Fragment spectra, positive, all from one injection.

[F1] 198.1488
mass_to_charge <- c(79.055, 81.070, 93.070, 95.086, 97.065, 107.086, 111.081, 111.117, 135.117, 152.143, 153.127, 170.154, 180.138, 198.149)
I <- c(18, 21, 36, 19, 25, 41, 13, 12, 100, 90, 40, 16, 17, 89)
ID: Assigned ions: 153.127 C10H17O+, 152.143 C10H18N+, 135.117 C10H15+, 107.086 C8H11+, 97.065 C6H9O+, 93.070 C7H9+. Composition C11H20NO2+; not identified further. Eluted at 6.0 min.

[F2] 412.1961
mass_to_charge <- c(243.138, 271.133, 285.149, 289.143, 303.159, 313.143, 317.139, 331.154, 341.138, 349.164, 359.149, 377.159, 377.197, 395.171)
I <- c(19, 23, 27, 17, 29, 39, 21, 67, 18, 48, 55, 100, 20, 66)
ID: Fragment formulas: 377.159 C20H25O7+, 331.154 C19H23O5+. Likely formula C20H26O8 ([M+NH4]+, ion C20H30NO8+). Eluted at 6.0 min.

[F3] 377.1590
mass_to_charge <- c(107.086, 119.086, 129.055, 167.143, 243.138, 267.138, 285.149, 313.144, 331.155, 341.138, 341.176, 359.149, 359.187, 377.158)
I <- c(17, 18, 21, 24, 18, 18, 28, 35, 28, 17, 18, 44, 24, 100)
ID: Main product ions: 359.149 C20H23O6+, 313.144 C19H21O4+, 285.149 C18H21O3+. Composition C20H25O7+; not identified further. Eluted at 6.0 min.

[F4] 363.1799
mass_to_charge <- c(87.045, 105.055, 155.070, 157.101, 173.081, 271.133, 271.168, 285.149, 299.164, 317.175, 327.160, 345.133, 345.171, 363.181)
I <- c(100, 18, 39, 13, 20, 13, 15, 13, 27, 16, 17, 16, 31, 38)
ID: Fragment formulas: 155.070 C8H11O3+, 87.045 C4H7O2+. Composition C20H27O6+; not identified further. Eluted at 6.1 min.

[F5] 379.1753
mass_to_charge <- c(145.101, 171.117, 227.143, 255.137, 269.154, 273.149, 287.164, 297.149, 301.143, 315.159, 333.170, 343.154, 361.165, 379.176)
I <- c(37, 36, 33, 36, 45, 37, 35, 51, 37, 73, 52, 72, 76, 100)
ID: Fragments: 361.165 C20H25O6+, 343.154 C20H23O5+, 333.170 C19H25O5+, 315.159 C19H23O4+. Likely formula C20H26O7 ([M+H]+, ion C20H27O7+). Eluted at 6.1 min.

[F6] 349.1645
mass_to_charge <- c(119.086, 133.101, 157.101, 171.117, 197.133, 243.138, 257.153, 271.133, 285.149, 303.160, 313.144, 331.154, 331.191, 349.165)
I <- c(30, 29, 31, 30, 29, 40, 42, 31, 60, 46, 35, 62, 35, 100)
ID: Fragment formulas: 331.154 C19H23O5+, 303.160 C18H23O4+, 285.149 C18H21O3+. Composition C19H25O6+; not identified further. Eluted at 6.1 min.

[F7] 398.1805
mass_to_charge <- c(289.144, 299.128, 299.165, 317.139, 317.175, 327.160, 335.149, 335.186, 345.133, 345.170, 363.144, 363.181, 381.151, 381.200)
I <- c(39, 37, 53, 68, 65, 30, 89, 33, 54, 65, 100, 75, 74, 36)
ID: Fragments: 363.144 C19H23O7+, 345.133 C19H21O6+, 335.149 C18H23O6+, 317.139 C18H21O5+. Likely formula C19H24O8 ([M+NH4]+, ion C19H28NO8+). Eluted at 6.1 min.

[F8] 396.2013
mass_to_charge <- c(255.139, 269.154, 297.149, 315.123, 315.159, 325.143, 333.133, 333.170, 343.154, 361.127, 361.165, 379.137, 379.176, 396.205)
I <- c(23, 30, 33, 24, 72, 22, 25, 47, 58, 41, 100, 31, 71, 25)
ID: Peaks explained: 379.176 C20H27O7+, 361.165 C20H25O6+, 315.159 C19H23O4+. Likely formula C20H26O7 ([M+NH4]+, ion C20H30NO7+). Eluted at 6.1 min.

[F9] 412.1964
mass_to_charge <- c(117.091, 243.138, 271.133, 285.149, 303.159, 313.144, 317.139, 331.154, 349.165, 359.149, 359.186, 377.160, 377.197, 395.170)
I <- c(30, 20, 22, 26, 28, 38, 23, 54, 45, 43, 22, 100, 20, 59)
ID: Assigned ions: 395.170 C20H27O8+, 377.160 C20H25O7+, 359.149 C20H23O6+, 349.165 C19H25O6+, 331.154 C19H23O5+, 313.144 C19H21O4+. Likely formula C20H26O8 ([M+NH4]+, ion C20H30NO8+). Eluted at 6.1 min.

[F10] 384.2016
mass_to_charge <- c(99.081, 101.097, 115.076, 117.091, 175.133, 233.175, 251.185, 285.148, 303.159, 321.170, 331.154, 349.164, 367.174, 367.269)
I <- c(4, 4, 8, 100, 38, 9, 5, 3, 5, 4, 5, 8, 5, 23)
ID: Main product ions: 233.175 C12H25O4+, 175.133 C9H19O3+, 117.091 C6H13O2+, 115.076 C6H11O2+. Likely formula C19H26O7 ([M+NH4]+, ion C19H30NO7+). Eluted at 6.1 min.

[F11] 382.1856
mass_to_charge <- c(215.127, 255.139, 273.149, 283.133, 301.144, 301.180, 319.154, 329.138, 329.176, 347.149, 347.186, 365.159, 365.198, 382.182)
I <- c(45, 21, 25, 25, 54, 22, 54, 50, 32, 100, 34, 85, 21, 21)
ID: Fragments: 365.159 C19H25O7+, 347.149 C19H23O6+, 301.144 C18H21O4+. Likely formula C19H24O7 ([M+NH4]+, ion C19H28NO7+). Eluted at 6.2 min.

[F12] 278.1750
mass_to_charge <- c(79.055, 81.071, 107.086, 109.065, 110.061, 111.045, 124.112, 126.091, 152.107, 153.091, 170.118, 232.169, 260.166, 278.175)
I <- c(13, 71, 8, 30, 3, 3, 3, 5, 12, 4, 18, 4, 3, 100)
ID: Peaks explained: 170.118 C9H16NO2+, 109.065 C7H9O+, 81.071 C6H9+, 79.055 C6H7+. Composition C16H24NO3+; not identified further. Eluted at 6.2 min.

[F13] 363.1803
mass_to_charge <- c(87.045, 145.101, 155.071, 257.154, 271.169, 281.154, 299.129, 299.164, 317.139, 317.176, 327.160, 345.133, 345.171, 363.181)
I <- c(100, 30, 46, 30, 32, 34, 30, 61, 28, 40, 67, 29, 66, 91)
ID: Peaks explained: 345.171 C20H25O5+, 327.160 C20H23O4+, 299.164 C19H23O3+, 87.045 C4H7O2+. Composition C20H27O6+; not identified further. Eluted at 6.2 min.

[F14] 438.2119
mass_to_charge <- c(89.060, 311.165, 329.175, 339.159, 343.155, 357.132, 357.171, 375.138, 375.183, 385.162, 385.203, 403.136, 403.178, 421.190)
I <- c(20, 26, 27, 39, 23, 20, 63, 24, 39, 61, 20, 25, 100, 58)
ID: Fragments: 403.178 C22H27O7+, 357.171 C21H25O5+, 343.155 C20H23O5+, 339.159 C21H23O4+, 329.175 C20H25O4+, 311.165 C20H23O3+. Likely formula C22H28O8 ([M+NH4]+, ion C22H32NO8+). Eluted at 6.2 min.

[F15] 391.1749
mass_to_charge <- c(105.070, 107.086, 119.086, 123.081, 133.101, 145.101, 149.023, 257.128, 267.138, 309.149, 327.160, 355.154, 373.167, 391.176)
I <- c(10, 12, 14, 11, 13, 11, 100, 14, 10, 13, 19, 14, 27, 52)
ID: Main product ions: 355.154 C21H23O5+, 327.160 C20H23O4+, 149.023 C8H5O3+, 119.086 C9H11+. Composition C21H27O7+; not identified further. Eluted at 6.2 min.

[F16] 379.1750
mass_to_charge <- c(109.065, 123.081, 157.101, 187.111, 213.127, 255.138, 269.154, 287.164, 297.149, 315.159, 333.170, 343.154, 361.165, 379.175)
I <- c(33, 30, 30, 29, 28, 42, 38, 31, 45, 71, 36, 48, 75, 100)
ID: Peaks explained: 361.165 C20H25O6+, 343.154 C20H23O5+, 315.159 C19H23O4+, 297.149 C19H21O3+. Composition C20H27O7+; not identified further. Eluted at 6.2 min.

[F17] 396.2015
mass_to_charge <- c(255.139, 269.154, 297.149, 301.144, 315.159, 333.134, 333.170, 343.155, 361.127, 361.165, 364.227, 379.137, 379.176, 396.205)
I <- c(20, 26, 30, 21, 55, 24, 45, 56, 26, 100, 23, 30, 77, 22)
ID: Peaks explained: 379.176 C20H27O7+, 361.165 C20H25O6+. Likely formula C20H26O7 ([M+NH4]+, ion C20H30NO7+). Eluted at 6.2 min.

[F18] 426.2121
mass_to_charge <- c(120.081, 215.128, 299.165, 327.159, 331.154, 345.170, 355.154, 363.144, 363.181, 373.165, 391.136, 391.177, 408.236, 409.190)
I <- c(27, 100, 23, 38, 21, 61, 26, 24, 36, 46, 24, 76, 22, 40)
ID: Peaks explained: 391.177 C21H27O7+, 345.170 C20H25O5+, 215.128 C11H19O4+. Composition C21H32NO8+; not identified further. Eluted at 6.2 min.

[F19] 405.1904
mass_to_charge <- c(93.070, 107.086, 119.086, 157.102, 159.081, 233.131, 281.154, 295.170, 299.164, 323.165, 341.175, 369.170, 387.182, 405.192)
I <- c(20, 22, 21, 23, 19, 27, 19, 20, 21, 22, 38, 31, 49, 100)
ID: Fragment formulas: 387.182 C22H27O6+, 369.170 C22H25O5+, 341.175 C21H25O4+. Likely formula C22H28O7 ([M+H]+, ion C22H29O7+). Eluted at 6.2 min.

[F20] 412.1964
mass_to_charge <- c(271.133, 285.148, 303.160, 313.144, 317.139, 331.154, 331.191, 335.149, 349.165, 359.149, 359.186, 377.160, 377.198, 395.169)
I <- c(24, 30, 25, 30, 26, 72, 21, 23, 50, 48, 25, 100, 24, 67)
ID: Assigned ions: 377.160 C20H25O7+, 349.165 C19H25O6+, 331.154 C19H23O5+. Likely formula C20H26O8 ([M+NH4]+, ion C20H30NO8+). Eluted at 6.2 min.

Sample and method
Source given for the study: environmental samples
Mass spectrometer: Q Exactive
Preparation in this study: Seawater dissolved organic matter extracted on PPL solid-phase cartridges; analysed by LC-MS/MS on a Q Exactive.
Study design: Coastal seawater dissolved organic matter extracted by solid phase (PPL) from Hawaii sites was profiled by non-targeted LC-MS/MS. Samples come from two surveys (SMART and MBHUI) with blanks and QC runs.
Extract: PPL solid phase extraction
Material: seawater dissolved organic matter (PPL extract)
Setting: coastal survey (MBHUI)
Study: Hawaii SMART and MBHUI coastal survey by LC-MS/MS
